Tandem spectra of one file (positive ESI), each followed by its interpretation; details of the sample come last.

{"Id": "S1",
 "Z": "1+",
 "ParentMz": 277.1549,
 "msms": {"107.0492": [16, "C7H7O+ loss of C8H14N2O2"],"136.0758": [100, "C8H10NO+ loss of C7H11NO2"],"137.0791": 4,"156.0770": 2,"171.1130": [21, "C8H15N2O2+ loss of C7H6O"],"204.1385": 9,"232.1335": [10, "C14H18NO2+ loss of CH3NO"],"249.1600": [30, "C14H21N2O2+ loss of CO"],"250.1635": 3,"277.1550": [52, "C15H21N2O3+ precursor"]}}
-> Formula C15H20N2O3, ion [M+H]+. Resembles Cyclo(Tyr-Leu) (CC(C)CC1NC(=O)C(Cc2ccc(O)cc2)NC1=O) but not peak for peak; possibly an isomer. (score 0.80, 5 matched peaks). It comes off at 134 s.

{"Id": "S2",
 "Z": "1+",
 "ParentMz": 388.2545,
 "msms": {"131.0705": 3,"133.0861": [100, "C6H13O3+ (piece *CCOCCOCCO)"],"134.0894": 3,"177.1124": [30, "C8H17O4+ (piece *CCOCCOCCOCCO)"],"194.0815": 2,"221.1387": 4,"239.1492": 2,"283.1755": [5, "C12H27O7+ (piece *OCCOCCOCCOCCOCCOCCO)"],"327.2018": [5, "C14H31O8+ (piece *OCCOCCOCCOCCOCCOCCOCCO)"],"371.2281": [22, "C16H35O9+ loss of NH3"],"372.2315": 2}}
-> Octaethylene glycol, OCCOCCOCCOCCOCCOCCOCCOCCO; C16H34O9, [M+NH4]+. No standard was run. It comes off at 134 s.
Structure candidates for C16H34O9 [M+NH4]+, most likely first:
  Octaethylene glycol, OCCOCCOCCOCCOCCOCCOCCOCCO (0.92)
  none of these (0.08)

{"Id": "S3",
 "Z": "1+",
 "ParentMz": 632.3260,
 "msms": {"187.0717": [8, "C7H11N2O4+"],"200.1395": [17, "C9H18N3O2+"],"228.1345": [12, "C10H18N3O3+"],"273.1202": [7, "C10H17N4O5+"],"301.1146": [100, "C11H17N4O6+"],"343.1611": 9,"351.1666": 18,"368.1936": [10, "C16H26N5O5+"],"369.1773": 23,"386.2038": 60,"414.1988": 37,"482.2611": 19,"499.2887": 8,"510.2570": [7, "C23H36N5O8+ loss of C3H10N2O3"]}}
-> Likely formula C26H45N7O11 ([M+H]+, ion C26H46N7O11+). It comes off at 135 s.

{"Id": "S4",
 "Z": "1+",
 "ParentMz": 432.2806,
 "msms": {"131.0705": 3,"133.0861": [100, "C6H13O3+ (piece *CCOCCOCCO)"],"134.0894": 4,"175.0968": 2,"177.1124": [26, "C8H17O4+ (piece *CCOCCOCCOCCO)"],"221.1387": [4, "C10H21O5+ (piece *CCOCCOCCOCCOCCO)"],"283.1756": 2,"327.2018": 2,"371.2282": 3,"415.2543": [12, "C18H39O10+ loss of NH3"]}}
-> Nonaethylene glycol, OCCOCCOCCOCCOCCOCCOCCOCCOCCO; C18H38O10, [M+NH4]+. No standard was run. Class: Organooxygen compounds. It comes off at 145 s.
Structure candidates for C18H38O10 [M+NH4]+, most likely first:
  Nonaethylene glycol, OCCOCCOCCOCCOCCOCCOCCOCCOCCO (0.92)
  none of these (0.08)

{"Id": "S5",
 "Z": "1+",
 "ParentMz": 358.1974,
 "msms": {"120.0810": [23, "C8H10N+"],"129.1024": [15, "C6H13N2O+"],"142.0865": [21, "C7H12NO2+"],"155.1181": [18, "C8H15N2O+"],"171.1130": [18, "C8H15N2O2+ loss of C8H13NO4"],"183.1131": [24, "C9H15N2O2+ loss of C7H13NO4"],"187.1443": [17, "C9H19N2O2+ loss of C7H9NO4"],"199.1080": [100, "C9H15N2O3+ loss of C7H13NO3"],"200.1396": [34, "C9H18N3O2+ loss of C7H10O4"],"201.1236": [27, "C9H17N2O3+ loss of C7H11NO3"],"213.1238": [21, "C10H17N2O3+ loss of C6H11NO3"],"215.1394": [42, "C10H19N2O3+ loss of C6H9NO3"],"227.1031": [39, "C10H15N2O4+ loss of C6H13NO2"],"312.1921": [41, "C15H26N3O4+ loss of CH2O2"]}}
-> Likely formula C16H27N3O6 ([M+H]+, ion C16H28N3O6+). Class: Carboxylic acids and derivatives. It comes off at 154 s.

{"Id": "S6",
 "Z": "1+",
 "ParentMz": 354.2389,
 "msms": {"167.1545": [100, "C10H19N2+ loss of C8H13NO4"],"168.1578": 6,"195.1494": [82, "C11H19N2O+ loss of C7H13NO3"],"196.1528": 6,"223.1445": [80, "C12H19N2O2+ loss of C6H13NO2"],"224.1480": 6,"257.1863": [24, "C13H25N2O3+ loss of C5H7NO"],"354.2392": [17, "C18H32N3O4+ precursor"]}}
-> Likely formula C18H31N3O4 ([M+H]+, ion C18H32N3O4+). It comes off at 164 s.

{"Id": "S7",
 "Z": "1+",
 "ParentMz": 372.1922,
 "msms": {"120.0809": 3,"128.0707": [21, "C6H10NO2+"],"132.0809": [25, "C9H10N+"],"201.1388": [100, "C13H17N2+ loss of C7H9NO4"],"202.1423": 6,"229.1339": [52, "C14H17N2O+ loss of C6H9NO3"],"230.1374": 4,"257.1287": [57, "C15H17N2O2+ loss of C5H9NO2"],"258.1323": 4,"275.1393": [29, "C15H19N2O3+ loss of C5H7NO"],"276.1429": 2,"372.1923": [7, "C20H26N3O4+ precursor"]}}
-> Likely formula C20H25N3O4 ([M+H]+, ion C20H26N3O4+). Class: Carboxylic acids and derivatives. It comes off at 168 s.

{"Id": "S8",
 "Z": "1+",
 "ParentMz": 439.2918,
 "msms": {"126.0551": [7, "C6H8NO2+"],"183.1494": [54, "C10H19N2O+"],"184.1528": 3,"211.1444": [54, "C11H19N2O2+"],"212.1479": 4,"229.1550": [44, "C11H21N2O3+"],"230.1586": 3,"326.2079": [100, "C16H28N3O4+ loss of C6H11NO"],"327.2113": 10,"439.2921": [8, "C22H39N4O5+ precursor"]}}
-> Likely formula C22H38N4O5 ([M+H]+, ion C22H39N4O5+). It comes off at 170 s.
Structure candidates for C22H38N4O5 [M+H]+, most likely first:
  CC(C)CC(N)C(=O)N1CCCC1C(=O)N1CCCC1C(=O)NC(CC(C)C)C(=O)O (0.09)
  CCC(C)C(N)C(=O)N1CCCC1C(=O)N1CCCC1C(=O)NC(CC(C)C)C(=O)O (in silico) (0.07)
  CCC(C)C(NC(=O)C1CCCN1C(=O)C1CCCN1C(=O)C(N)CC(C)C)C(=O)O (in silico) (0.04)
  CCC(C)C(N)C(=O)N1CCCC1C(=O)N1CCCC1C(=O)NC(C(=O)O)C(C)CC (in silico) (0.04)
  none of these (0.76)

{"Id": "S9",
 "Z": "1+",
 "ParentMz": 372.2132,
 "msms": {"128.0708": [26, "C6H10NO2+"],"132.0809": [35, "C9H10N+"],"132.1020": [12, "C6H14NO2+"],"169.1338": [17, "C9H17N2O+"],"197.1288": [12, "C10H17N2O2+ loss of C7H13NO4"],"201.1389": [100, "C13H17N2+ loss of C4H13NO6"],"213.1237": [46, "C10H17N2O3+ loss of C7H13NO3"],"215.1394": [28, "C10H19N2O3+ loss of C7H11NO3"],"229.1340": [52, "C14H17N2O+ loss of C3H13NO5"],"241.1186": [18, "C11H17N2O4+ loss of C6H13NO2"],"257.1288": [61, "C15H17N2O2+ loss of C2H13NO4"],"259.1295": [12, "C11H19N2O5+ loss of C6H11NO"],"275.1394": [29, "C15H19N2O3+ loss of C2H11NO3"],"326.2079": [18, "C16H28N3O4+ loss of CH2O2"]}}
-> Likely formula C17H29N3O6 ([M+H]+, ion C17H30N3O6+). It comes off at 174 s.

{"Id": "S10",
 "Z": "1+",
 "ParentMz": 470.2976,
 "msms": {"120.0809": [17, "C8H10N+"],"129.1023": [18, "C6H13N2O+"],"141.1024": [60, "C7H13N2O+"],"169.0974": [100, "C8H13N2O2+"],"171.1130": [13, "C8H15N2O2+"],"183.1494": [18, "C10H19N2O+"],"211.1442": [29, "C11H19N2O2+"],"268.1658": [11, "C13H22N3O3+"],"282.1815": [40, "C14H24N3O3+ loss of C8H16N2O3"],"339.2031": [26, "C16H27N4O4+ loss of C6H13NO2"],"399.2608": [56, "C19H35N4O5+ loss of C3H5NO"],"407.1270": 29,"427.3037": 12,"470.2981": [54, "C22H40N5O6+ precursor"]}}
-> Likely formula C22H39N5O6 ([M+H]+, ion C22H40N5O6+). Class: Polypeptides. It comes off at 181 s.

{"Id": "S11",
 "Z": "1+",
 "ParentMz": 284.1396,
 "msms": {"115.0867": [2, "C5H11N2O+ loss of C11H7NO"],"130.0653": [100, "C9H8N+ indolylmethyl (quinolinium)"],"131.0686": 5,"132.0809": [8, "C9H10N+ (piece *Cc1c[nH]c2ccccc12)"],"153.0660": [3, "C7H9N2O2+ (piece *C1NC(=O)C2CCCN2C1=O)"],"170.0603": [13, "C11H8NO+ loss of C5H10N2O"],"284.1397": [28, "C16H18N3O2+ precursor"]}}
-> Neutral formula C16H17N3O2 ([M+H]+); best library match cyclo(L-Trp-L-Pro), SMILES O=C1NC(Cc2c[nH]c3ccccc23)C(=O)N2CCCC12. It comes off at 183 s.

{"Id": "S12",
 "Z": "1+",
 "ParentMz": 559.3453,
 "msms": {"157.1338": [26, "C8H17N2O+"],"159.0919": [14, "C10H11N2+"],"185.1287": [47, "C9H17N2O2+"],"231.1710": [20, "C11H23N2O3+"],"240.1346": [100, "C11H18N3O3+"],"253.1913": [14, "C14H25N2O2+"],"258.1453": [63, "C11H20N3O4+"],"301.1878": [26, "C13H25N4O4+"],"311.1719": [36, "C14H23N4O4+"],"326.2083": [15, "C16H28N3O4+"],"329.1824": [76, "C14H25N4O5+"],"397.2447": [22, "C19H33N4O5+ loss of C6H14N2O3"],"414.2719": [17, "C19H36N5O5+ loss of C6H11NO3"],"424.2562": [15, "C20H34N5O5+ loss of C5H13NO3"]}}
-> Likely formula C25H46N6O8 ([M+H]+, ion C25H47N6O8+). It comes off at 187 s.

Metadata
Organism: Lysobacter sp. YR284
Instrument: Q Exactive
Study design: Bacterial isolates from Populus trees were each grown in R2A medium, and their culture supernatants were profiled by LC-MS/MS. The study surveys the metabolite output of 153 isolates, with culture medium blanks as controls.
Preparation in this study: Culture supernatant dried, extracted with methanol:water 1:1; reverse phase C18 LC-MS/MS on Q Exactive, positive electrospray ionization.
Material: culture supernatant
Method: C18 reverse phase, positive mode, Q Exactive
Medium: R2A
Extract: methanol-water (1:1)
Strain: Lysobacter sp. YR284
Dataset: Populus trees 153 microbial isolates
